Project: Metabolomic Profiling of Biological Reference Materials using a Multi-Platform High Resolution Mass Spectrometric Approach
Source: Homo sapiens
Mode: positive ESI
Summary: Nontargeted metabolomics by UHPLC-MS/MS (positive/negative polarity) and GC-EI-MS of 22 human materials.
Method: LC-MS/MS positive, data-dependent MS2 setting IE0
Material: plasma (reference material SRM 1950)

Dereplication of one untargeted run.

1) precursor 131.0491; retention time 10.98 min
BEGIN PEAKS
131.0492;0.52 = precursor
125.9609;0.15
107.9504;0.11
103.0542;1.00 = C8H7+ (CO lost)
97.0096;0.04
89.9400;0.05
88.0755;0.05
71.9293;0.08
END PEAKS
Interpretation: [M+H-H2O]+ of Cinnamic acid (C9H8O2); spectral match. O=C(O)C=Cc1ccccc1. Belongs to Cinnamic acids and derivatives.

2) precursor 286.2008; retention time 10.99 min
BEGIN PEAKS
286.2010;1.00 = precursor
227.1275;0.25 = C12H19O4+ (C3H9N lost)
125.0963;0.04 = C8H13O+
97.1013;0.08 = C7H13+
85.0284;0.95 = C4H5O2+
60.0810;0.14 = C3H10N+
END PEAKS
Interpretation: The ion is C15H28NO4+. Likely class: Fatty Acyls. (p = 1.00)

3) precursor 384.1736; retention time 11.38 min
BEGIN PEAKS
384.1735;0.81 = precursor
279.0948;0.13 = C17H15N2S+
253.0792;1.00 = C15H13N2S+
221.1071;0.04 = C15H13N2+
158.1173;0.09 = C8H16NO2+
END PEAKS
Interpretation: Quetiapine, C21H25N3O2S, [M+H]+, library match (level 2). SMILES OCCOCCN1CCN(C2=Nc3ccccc3Sc3ccccc32)CC1. Class: Organoheterocyclic compounds > Benzothiazepines.

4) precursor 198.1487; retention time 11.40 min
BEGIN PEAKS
198.1487;1.00 = precursor
181.1220;0.04 = C11H17O2+ (NH3 lost)
180.1382;0.07 = C11H18NO+ (H2O lost)
170.1540;0.16 = C10H20NO+ (CO lost)
163.1116;0.06 = C11H15O+ (H2O + NH3 lost)
153.1273;0.27 = C10H17O+ (CH3NO lost)
152.1434;0.35 = C10H18N+ (CH2O2 lost)
135.1169;0.40 = C10H15+ (CH5NO2 lost)
114.0910;0.04 = C6H12NO+ (C5H8O lost)
111.1167;0.05 = C8H15+ (C3H5NO2 lost)
111.0802;0.04 = C7H11O+ (C4H9NO lost)
109.1012;0.05 = C8H13+ (C3H7NO2 lost)
107.0853;0.07 = C8H11+ (C3H9NO2 lost)
100.0756;0.05 = C5H10NO+ (C6H10O lost)
97.0647;0.08 = C6H9O+
93.0699;0.05 = C7H9+
92.0794;0.04
91.0542;0.07 = C7H7+
83.0853;0.04 = C6H11+
81.0699;0.05 = C6H9+
69.0700;0.14 = C5H9+
67.0544;0.04 = C5H7+
END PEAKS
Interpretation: The ion is C11H20NO2+. (p = 1.00).
Structure candidates for C11H19NO2 [M+H]+, most likely first: azacyclododecane-2,12-dione, O=C1CCCCCCCCCC(=O)N1 0.11 | something else 0.89

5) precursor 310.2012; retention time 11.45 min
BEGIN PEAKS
310.2007;0.82 = precursor
267.0585;0.04
251.1273;0.19 = C14H19O4+ (C3H9N lost)
157.0496;0.17 = C7H9O4+
149.0961;0.08 = C10H13O+
147.9214;0.03
144.1020;0.04
131.0858;0.05 = C10H11+
121.1012;0.11 = C9H13+
107.0858;0.05 = C8H11+
105.0697;0.06 = C8H9+
103.0389;0.05 = C4H7O3+
93.0700;0.06 = C7H9+
85.0284;1.00 = C4H5O2+
81.0699;0.03
60.0810;0.11 = C3H10N+
END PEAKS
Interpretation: acylcarnitine; CAR 10:3; C17H27NO4; [M+H]+.

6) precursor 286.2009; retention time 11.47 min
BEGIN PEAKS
286.2011;0.87 = precursor
227.1277;0.20 = C12H19O4+ (C3H9N lost)
97.1013;0.04 = C7H13+
85.0284;1.00 = C4H5O2+
60.0810;0.15 = C3H10N+
END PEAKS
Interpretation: The ion is C15H28NO4+. Likely class: Fatty Acyls. (p = 1.00)

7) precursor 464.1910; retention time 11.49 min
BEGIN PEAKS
464.1908;0.15 = precursor
288.1591;1.00 = C17H22NO3+
203.0702;0.29 = C12H11O3+
END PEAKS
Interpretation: Likely formula C23H29NO9 ([M+H]+, ion C23H30NO9+). Likely class: Organooxygen compounds. (p = 0.98).
Structure candidates for C23H29NO9 [M+H]+, most likely first: COc1cc(C=CC=CC(=O)N2CCCCC2)ccc1OC1OC(C(=O)O)C(O)C(O)C1O (in silico) 0.21 | COc1ccc(C=CC=CC(=O)N2CCCCC2)cc1OC1OC(C(=O)O)C(O)C(O)C1O (in silico) 0.03 | something else 0.76

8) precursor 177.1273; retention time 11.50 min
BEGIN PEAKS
177.1273;1.00 = precursor
159.1169;0.11 = C12H15+ (H2O lost)
154.0342;0.01
149.0960;0.04 = C10H13O+ (C2H4 lost)
131.0848;0.05 = C10H11+ (C2H6O lost)
131.0686;0.14
130.0649;0.02
119.0855;0.03 = C9H11+ (C3H6O lost)
117.0695;0.02 = C9H9+ (C3H8O lost)
95.0856;0.01
91.0540;0.01 = C7H7+ (C5H10O lost)
59.0494;0.23 = C3H7O+
END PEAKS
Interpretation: The ion is C12H17O+. (p = 1.00)

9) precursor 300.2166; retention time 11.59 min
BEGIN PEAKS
300.2169;1.00 = precursor
241.1430;0.30 = C13H21O4+ (C3H9N lost)
235.2509;0.03
171.0644;0.04 = C8H11O4+
139.1116;0.27 = C9H15O+
111.1169;0.12 = C8H15+
92.0815;0.03
85.0284;0.88 = C4H5O2+
69.0699;0.07 = C5H9+
60.0810;0.17 = C3H10N+
END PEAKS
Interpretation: Level 3: CAR 9:1 | C16H29NO4 | [M+H]+.

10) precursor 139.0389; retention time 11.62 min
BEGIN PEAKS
139.0390;0.14 = precursor
131.9742;0.04
121.0284;1.00 = C7H5O2+ (H2O lost)
113.9635;0.06
72.9371;0.05
56.9651;0.46
END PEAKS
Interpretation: Likely formula C7H6O3 ([M+H]+, ion C7H7O3+). (p = 0.95).
Structure candidates for C7H6O3 [M+H]+, most likely first: Salicylic acid, O=C(O)c1ccccc1O 0.30 | 4-(hydroxymethyl)cyclohexa-3,5-diene-1,2-dione, O=C1C=CC(CO)=CC1=O 0.04 | 2,3-Dihydroxybenzaldehyde, O=Cc1cccc(O)c1O 0.03 | 2-pyran-4-ylideneacetic acid, O=C(O)C=C1C=COC=C1 0.03 | something else 0.60

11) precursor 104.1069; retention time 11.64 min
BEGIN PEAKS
104.1070;1.00 = precursor
97.0077;0.06
78.9969;0.01
62.9292;0.02
60.0810;0.18 = C3H10N+ (C2H4O lost)
58.0654;0.10 = C3H8N+ (C2H6O lost)
END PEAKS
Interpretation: The ion is C5H14NO+. Likely class: Organonitrogen compounds. Possibly formed in the source. (p = 1.00)

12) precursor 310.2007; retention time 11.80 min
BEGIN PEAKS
310.2010;0.67 = precursor
251.1279;0.14 = C14H19O4+ (C3H9N lost)
149.0961;0.07 = C10H13O+
121.1011;0.15 = C9H13+
93.0699;0.04 = C7H9+
85.0284;1.00 = C4H5O2+
79.0543;0.04 = C6H7+
60.0810;0.08 = C3H10N+
END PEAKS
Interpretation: CAR 10:3, C17H27NO4, [M+H]+; acylcarnitine by its class-specific fragments. Double-bond position and branching are not determined.
